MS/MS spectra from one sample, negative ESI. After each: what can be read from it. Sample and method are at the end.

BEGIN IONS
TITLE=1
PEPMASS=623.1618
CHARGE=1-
623.160 999 C28H31O16- precursor
314.043 464 C16H10O7-•
299.020 420
315.051 265 C16H11O7-
271.025 226
243.030 150 C13H7O5-
300.027 126 C15H8O7-•
255.030 77
285.041 49 C15H9O6-
257.045 28 C14H9O5-
END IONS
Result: C28H32O16, seen as [M-H]-. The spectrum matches isorhamnetin-3-O-rutinoside, C1(O)C(C)OC(OCC2OC(Oc3c(-c4ccc(O)c(OC)c4)oc4cc(O)cc(O)c4c3=O)C(O)C(O)C2O)C(O)C1O (MSI level 2). Ambiguous: Isorhamnetin 3-O-neohesperidoside (COc1cc(-c2oc3cc(O)cc(O)c3c(=O)c2OC2OC(CO)C(O)C(O)C2OC2OC(C)C(O)C(O)C2O)ccc1O) fits too. Class: Phenylpropanoids and polyketides / Flavonoids. It comes off at 1.4 min. CE 40.

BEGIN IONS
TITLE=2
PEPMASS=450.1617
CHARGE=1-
61.988 999
387.166 616
202.079 223
59.014 200 C2H3O2-
207.103 41 C12H15O3-
END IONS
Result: Level 4: C18H28NO12-. It comes off at 1.4 min. CE 40.

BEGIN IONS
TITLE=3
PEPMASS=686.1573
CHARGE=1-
623.161 999
314.043 345 C16H10O7-•
299.020 224
315.051 212 C16H11O7-
271.025 119
243.030 80 C13H7O5-
300.028 78
END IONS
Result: Best formula C28H33NO19 as [M-H]-; not identified further. It comes off at 1.4 min. CE 40.

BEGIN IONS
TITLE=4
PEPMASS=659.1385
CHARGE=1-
623.161 999 C28H31O16- (loss of HCl)
314.043 380 C16H10O7-•
299.020 277
315.051 232 C16H11O7-
271.025 140
243.030 96 C13H7O5-
300.027 88
202.079 52
285.041 42 C15H9O6-
255.030 40
END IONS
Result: Neutral formula C28H32O16 ([M+Cl]-); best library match isorhamnetin-3-O-rutinoside, SMILES O(CC1OC(Oc2c(-c3ccc(O)c(OC)c3)oc3cc(O)cc(O)c3c2=O)C(O)C(O)C1O)C1OC(C)C(O)C(O)C1O. A positional isomer or stereoisomer could give the same spectrum. (Phenylpropanoids and polyketides > Flavonoids). It comes off at 1.4 min. CE 40.

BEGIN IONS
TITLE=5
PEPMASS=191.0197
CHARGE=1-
129.019 999 C5H5O4- (loss of CH2O3)
57.035 657 C3H5O-
99.009 566 C4H3O3- (loss of C2H4O4)
71.014 397 C3H3O2-
85.030 283 C4H5O2-
191.019 154 C6H7O7- precursor
111.009 152 C5H3O3- (loss of CH4O4)
67.019 136 C4H3O-
87.009 112 C3H3O3-
102.949 73
END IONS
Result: Composition C6H7O7-; not identified further. Estimated probability 0.98. It comes off at 1.5 min. CE 40.
Candidates for C6H8O7 [M-H]-, with the chance of each: Citric acid, O=C(O)CC(O)(CC(=O)O)C(=O)O (0.43); Isocitric acid, O=C(O)CC(C(=O)O)C(O)C(=O)O (0.06); Glucaro-1,4-lactone, O=C1OC(C(O)C(=O)O)C(O)C1O (0.06); none of these (0.45)

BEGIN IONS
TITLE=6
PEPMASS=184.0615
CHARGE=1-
166.051 999 C8H8NO3- (loss of H2O)
122.061 906 C7H8NO- (loss of CH2O3)
113.989 155
184.061 148 C8H10NO4- precursor
112.077 146 C6H10NO- (loss of C2O3)
68.996 115
41.999 98 CNO-
112.986 96
69.999 60
END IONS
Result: C8H10NO4-; most likely C8H11NO4 as [M-H]-. No structure assigned. Estimated probability 0.80. It comes off at 1.5 min. CE 40.
Candidates for C8H11NO4 [M-H]-, with the chance of each: 2-carbamoyl-5-hydroxycyclohex-3-ene-1-carboxylic acid, NC(=O)C1C=CC(O)CC1C(=O)O (0.07); NC(CC(C=C=O)=CCO)C(=O)O (in silico) (0.06); none of these (0.87)

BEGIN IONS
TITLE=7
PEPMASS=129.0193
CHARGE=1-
57.035 999 C3H5O- (loss of C2O3)
84.939 932
44.998 799 CHO2- (loss of C4H4O2)
67.019 514 C4H3O- (loss of CH2O3)
129.019 368 C5H5O4- precursor
85.030 342 C4H5O2- (loss of CO2)
55.019 131 C3H3O- (loss of C2H2O3)
END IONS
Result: C5H5O4-; most likely C5H6O4 as [M-H]-. No structure assigned. Estimated probability 0.96. It comes off at 1.5 min. CE 40.
Candidates for C5H6O4 [M-H]-, with the chance of each: O=C(O)C(O)=CC=CO (in silico) (0.14); 4-formyloxybut-2-enoic acid, O=COCC=CC(=O)O (0.09); O=C1CCC(C(=O)O)O1 (0.04); 5-hydroxy-5-(hydroxymethyl)furan-2-one, O=C1C=CC(O)(CO)O1 (0.03); none of these (0.70)

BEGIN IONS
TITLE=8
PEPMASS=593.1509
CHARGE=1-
593.151 999 C27H29O15- precursor
284.033 660 C15H8O6-•
255.030 352
285.040 305 C15H9O6-
227.035 163 C13H7O4-
65.907 49
229.051 39 C13H9O4-
202.079 38
256.038 29
END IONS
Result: [M-H]-, C27H30O15, CC1OC(OCC2OC(Oc3c(-c4ccc(O)cc4)oc4cc(O)cc(O)c4c3=O)C(O)C(O)C2O)C(O)C(O)C1O, kaempferol-3-O-rutinoside [level 2] The spectrum does not separate it from Kaempferol-3-O-glucosyl(1-2)rhamnoside (CC1OC(Oc2c(-c3ccc(O)cc3)oc3cc(O)cc(O)c3c2=O)C(OC2OC(CO)C(O)C(O)C2O)C(O)C1O). Belongs to Phenylpropanoids and polyketides / Flavonoids. It comes off at 1.5 min. CE 40.

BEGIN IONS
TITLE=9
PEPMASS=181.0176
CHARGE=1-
78.986 999 CH3O2S-
181.018 308 C5H9O5S- precursor
63.963 159
END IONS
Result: C5H9O5S-; most likely C5H10O5S as [M-H]-. No structure assigned. Estimated probability 0.95. It comes off at 1.5 min. CE 40.

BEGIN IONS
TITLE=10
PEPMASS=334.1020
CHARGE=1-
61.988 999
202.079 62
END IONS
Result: Unknown. It comes off at 1.5 min. CE 40.

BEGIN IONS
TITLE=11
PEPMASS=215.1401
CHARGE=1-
215.140 999 C10H19N2O3- precursor
197.130 395 C10H17N2O2- (loss of H2O)
178.903 213
202.079 160
84.045 87 C4H6NO-
128.035 83 C5H6NO3- (loss of C5H13N)
74.025 75 C2H4NO2-
171.150 56 C9H19N2O- (loss of CO2)
177.903 48
82.030 40 C4H4NO-
END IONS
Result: Composition C10H19N2O3-; not identified further. Likely class: Carboxylic acids and derivatives. Estimated probability 1.00. It comes off at 1.6 min. CE 40.

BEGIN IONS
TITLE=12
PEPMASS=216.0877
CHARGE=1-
88.040 999 C3H6NO2-
216.088 938 C9H14NO5- precursor
100.077 823 C5H10NO-
202.079 565
172.098 300 C8H14NO3- (loss of CO2)
101.061 285 C5H9O2-
115.004 239 C4H3O4-
71.014 110 C3H3O2-
203.083 95
198.078 91 C9H12NO4- (loss of H2O)
END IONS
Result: C9H14NO5-; most likely C9H15NO5 as [M-H]-. No structure assigned. Likely class: Carboxylic acids and derivatives. Estimated probability 0.98. It comes off at 1.7 min. CE 40.
Candidates for C9H15NO5 [M-H]-, with the chance of each: 2-(3-methylbutanoylamino)butanedioic acid, CC(C)CC(=O)NC(CC(=O)O)C(=O)O (0.19); 2-(pentanoylamino)butanedioic acid, CCCCC(=O)NC(CC(=O)O)C(=O)O (in silico) (0.06); none of these (0.75)

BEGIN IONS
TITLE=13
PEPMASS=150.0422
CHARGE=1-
133.039 999 C5H3N5-•
150.042 886 C5H4N5O- precursor
80.025 312 C3H2N3- (loss of C2H2N2O)
123.031 196 C4H3N4O- (loss of HCN)
41.999 90 CNO-
96.020 84 C3H2N3O- (loss of C2H2N2)
68.025 52
132.032 45
END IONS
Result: C5H4N5O-; most likely C5H5N5O as [M-H]-. No structure assigned. Likely class: Imidazopyrimidines. Estimated probability 1.00. It comes off at 1.7 min. CE 40.
Candidates for C5H5N5O [M-H]-, with the chance of each: Nc1ncn(O)c2ncnc1-2 (in silico) (0.17); 6-amino-9H-purin-1-ium-1-olate, Nc1c2nc[nH]c2nc[n+]1[O-] (0.09); 7-oxido-7H-purin-7-ium-6-amine, Nc1ncnc2c1[NH+]([O-])C=N2 (0.07); 9-hydroxypurin-6-amine, Nc1ncnc2c1ncn2O (0.07); none of these (0.60)

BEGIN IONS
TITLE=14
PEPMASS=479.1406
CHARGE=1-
59.014 999 C2H3O2-
307.104 934 C12H19O9-
125.024 531 C6H5O3-
163.061 489 C6H11O5-
71.014 449 C3H3O2-
101.024 440 C4H5O3-
202.079 353
103.040 343 C4H7O3-
89.024 281 C3H5O3-
73.030 221 C3H5O2-
END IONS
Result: C19H27O14-; most likely C18H26O12 as [M+HCOO]-. No structure assigned. Estimated probability 0.99. It comes off at 1.7 min. CE 40.
Candidates for C18H26O12 [M+HCOO]-, with the chance of each: Cc1occc(=O)c1OC1OC(COC2OC(C)C(O)C(O)C2O)C(O)C(O)C1O (in silico) (0.24); none of these (0.76)

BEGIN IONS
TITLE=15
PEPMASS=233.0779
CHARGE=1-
143.046 999 C5H7N2O3- (loss of C3H6O3)
115.051 265 C4H7N2O2-
125.036 139 C5H5N2O2-
87.056 129 C3H7N2O-
202.079 111
101.036 92 C3H5N2O2-
84.009 72 C3H2NO2-
73.041 42 C2H5N2O-
END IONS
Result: Composition C8H13N2O6-; not identified further. Likely class: Carboxylic acids and derivatives. Estimated probability 1.00. It comes off at 1.7 min. CE 40.

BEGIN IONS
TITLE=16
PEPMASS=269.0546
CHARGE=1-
143.046 999 C5H7N2O3-
233.078 420 C8H13N2O6- (loss of HCl)
202.079 335
115.052 119 C4H7N2O2-
125.035 91 C5H5N2O2-
269.054 63 C8H14ClN2O6- precursor
101.036 58 C3H5N2O2-
87.056 57 C3H7N2O-
END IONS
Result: C8H14ClN2O6-; most likely C8H14N2O6 as [M+Cl]-. No structure assigned. Estimated probability 0.93. It comes off at 1.7 min. CE 40.
Candidates for C8H14N2O6 [M+Cl]-, with the chance of each: O=CNCC(=O)NC1OC(CO)C(O)C1O (0.25); O=CNCC(=O)NC1OCC(O)C(O)C1O (in silico) (0.10); NC(=O)CN(C=O)C1OC(CO)C(O)C1O (0.06); none of these (0.59)

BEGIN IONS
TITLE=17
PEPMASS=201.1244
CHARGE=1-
201.125 999 C9H17N2O3- precursor
183.114 391 C9H15N2O2- (loss of H2O)
133.051 257
84.046 110 C4H6NO-
74.025 83 C2H4NO2-
128.036 76 C5H6NO3- (loss of C4H11N)
116.929 72
157.135 65 C8H17N2O- (loss of CO2)
154.947 54
86.025 48 C3H4NO2-
END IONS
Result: Composition C9H17N2O3-; not identified further. Likely class: Carboxylic acids and derivatives. Estimated probability 1.00. It comes off at 1.7 min. CE 40.

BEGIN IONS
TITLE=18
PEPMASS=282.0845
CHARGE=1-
150.042 999 C5H4N5O-
202.079 483
282.084 348 C10H12N5O5- precursor
133.016 182
61.988 125
203.083 81
108.021 80 C4H2N3O-
END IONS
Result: Composition C10H12N5O5-; not identified further. Likely class: Purine nucleosides. Estimated probability 1.00. It comes off at 1.8 min. CE 40.

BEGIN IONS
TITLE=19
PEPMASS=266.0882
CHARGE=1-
59.014 999 C2H3O2-
119.035 716 C4H7O4-
101.024 492 C4H5O3-
100.040 391 C4H6NO2-
89.024 191 C3H5O3-
202.079 158
71.014 79 C3H3O2-
142.051 76 C6H8NO3-
83.014 48 C4H3O2-
220.083 41
END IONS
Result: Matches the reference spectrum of N-acetylglucosamine. Formula C8H15NO6, ion [M+HCOO]-, structure CC(=O)NC1C(O)OC(CO)C(O)C1O. Could also be N-Acetyl-D-Mannosamine (CC(=O)NC(C=O)C(O)C(O)C(O)CO). Class: Organic oxygen compounds > Organooxygen compounds. It comes off at 1.8 min. CE 40.

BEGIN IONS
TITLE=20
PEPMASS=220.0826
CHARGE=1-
59.014 999 C2H3O2-
202.079 860
119.035 237 C4H7O4-
100.040 229 C4H6NO2-
101.024 190 C4H5O3-
155.947 133
89.025 125 C3H5O3-
203.082 118
173.958 99
71.014 74 C3H3O2-
END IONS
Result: Composition C8H14NO6-; not identified further. Likely class: Organooxygen compounds. Estimated probability 0.99. It comes off at 1.8 min. CE 40.

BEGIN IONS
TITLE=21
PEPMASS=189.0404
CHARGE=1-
129.019 999 C5H5O4- (loss of C2H4O2)
189.041 544 C7H9O6- precursor
99.009 302 C4H3O3- (loss of C3H6O3)
174.017 233 C6H6O6-•
113.996 127 C4H2O4-•
86.001 82
73.030 54 C3H5O2-
END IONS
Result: Composition C7H9O6-; not identified further. Estimated probability 1.00. It comes off at 1.8 min. CE 40.

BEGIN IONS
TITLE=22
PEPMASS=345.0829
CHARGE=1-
137.024 999 C7H5O3-
93.035 362 C6H5O-
202.079 104
299.077 87 C13H15O8- (loss of CH2O2)
END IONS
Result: Composition C14H17O10-; not identified further. Estimated probability 0.95. It comes off at 1.8 min. CE 40.

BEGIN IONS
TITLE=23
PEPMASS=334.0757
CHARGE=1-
112.986 999 C2H2NaO4-
202.079 580
68.996 534 CH2NaO2-
203.082 103
END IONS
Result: Composition C10H17NNaO10-; not identified further. This ion alone may not settle the call. Estimated probability 0.98. It comes off at 1.8 min. CE 40.

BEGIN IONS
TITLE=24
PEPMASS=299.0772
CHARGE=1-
137.025 999 C7H5O3-
93.035 578 C6H5O-
202.079 544
203.082 90
END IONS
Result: C13H15O8-; most likely C13H16O8 as [M-H]-. No structure assigned. Estimated probability 0.99. It comes off at 1.8 min. CE 40.
Candidates for C13H16O8 [M-H]-, with the chance of each: Benzoic acid + 1O, O-Hex, O=C(O)c1ccc(OC2OC(CO)C(O)C(O)C2O)cc1 (0.06); O=C(O)c1cccc(OC2OC(CO)C(O)C(O)C2O)c1 (0.04); none of these (0.90)

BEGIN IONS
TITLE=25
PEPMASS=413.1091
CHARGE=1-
413.109 999 C18H21O11- precursor
267.072 962 C9H15O9-
163.040 355 C9H7O3-
119.050 347 C8H7O-
113.024 237 C5H5O3-
249.062 215 C9H13O8-
145.030 175 C9H5O2-
59.014 172 C2H3O2-
85.030 152 C4H5O2-
71.014 151 C3H3O2-
END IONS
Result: Composition C18H21O11-; not identified further. Estimated probability 1.00. It comes off at 1.8 min. CE 40.

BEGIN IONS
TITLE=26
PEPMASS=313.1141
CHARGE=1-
267.109 999 C10H19O8- (loss of CH2O2)
133.051 357 C5H9O4-
71.014 232 C3H3O2-
59.014 217 C2H3O2-
161.046 212 C6H9O5-
202.079 210
101.024 207 C4H5O3-
89.025 142 C3H5O3-
113.024 107 C5H5O3-
85.030 69 C4H5O2-
END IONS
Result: Composition C11H21O10-; not identified further. Estimated probability 0.99. It comes off at 1.8 min. CE 40.

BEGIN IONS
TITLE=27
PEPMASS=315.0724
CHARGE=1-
315.072 999 C13H15O9- precursor
108.022 654 C6H4O2-•
152.012 585 C7H4O4-•
109.030 221 C6H5O2-
153.019 219 C7H5O4-
202.079 75
END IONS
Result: C13H15O9-; most likely C13H16O9 as [M-H]-. No structure assigned. Likely class: Organooxygen compounds. Estimated probability 1.00. It comes off at 1.9 min. CE 40.
Candidates for C13H16O9 [M-H]-, with the chance of each: gentisic acid 5-O-beta-glucoside, O=C(O)c1cc(OC2OC(CO)C(O)C(O)C2O)ccc1O (0.15); Protocatechuic acid 4-O-beta-glucoside, O=C(O)c1ccc(OC2OC(CO)C(O)C(O)C2O)c(O)c1 (0.04); 2,3-dihydroxybenzoic acid 3-O-glucoside, O=C(O)c1cccc(OC2OC(CO)C(O)C(O)C2O)c1O (0.03); 2,5-dihydroxybenzoic acid 2-O-glucoside, O=C(O)c1cc(O)ccc1OC1OC(CO)C(O)C(O)C1O (0.03); none of these (0.75)

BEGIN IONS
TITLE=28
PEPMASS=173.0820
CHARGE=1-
59.014 999 C2H3O2-
131.071 944 C6H11O3- (loss of C2H2O)
113.061 228 C6H9O2- (loss of C2H4O2)
85.066 117 C5H9O- (loss of C3H4O3)
173.082 42 C8H13O4- precursor
END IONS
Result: Composition C8H13O4-; not identified further. Estimated probability 1.00. It comes off at 1.9 min. CE 40.

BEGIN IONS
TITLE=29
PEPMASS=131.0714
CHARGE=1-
131.071 999 C6H11O3- precursor
85.066 618 C5H9O- (loss of CH2O2)
113.024 63
87.045 59 C4H7O2- (loss of C2H4O)
44.998 41 CHO2- (loss of C5H10O)
69.035 36 C4H5O- (loss of C2H6O2)
97.971 26
END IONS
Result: Composition C6H11O3-; not identified further. Estimated probability 1.00. It comes off at 1.9 min. CE 40.

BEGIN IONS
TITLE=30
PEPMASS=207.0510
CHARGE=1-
113.024 999 C5H5O3- (loss of C2H6O4)
73.030 839 C3H5O2-
72.993 680 C2HO3-
85.030 547 C4H5O2-
131.035 504 C5H7O4- (loss of C2H4O3)
101.024 246 C4H5O3-
83.014 223 C4H3O2-
202.079 210
157.014 176 C6H5O5- (loss of CH6O2)
59.014 142 C2H3O2-
END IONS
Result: Level 3: related to the [M-H]- ion of 2,3,4,5-tetrahydroxy-6-oxohexanoic acid, O=CC(O)C(O)C(O)C(O)C(=O)O, with +CH2 (+14.0157 Da). Formula C7H12O7, [M-H]-. Suggests one more CH2 (methylated form or homolog). The scaffold is a hypothesis. It comes off at 1.9 min. CE 40.

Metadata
Instrument: Thermo Orbitrap Exploris 240
Run type: pooled QC
Run details: material: Plant; chromatography: HILIC; Acquity BEH (50 mm length × 2.1 mm i.d. 1.7 µm particle size); tissue factor: Pooled Sample; treatment factor: No Treatment
Study: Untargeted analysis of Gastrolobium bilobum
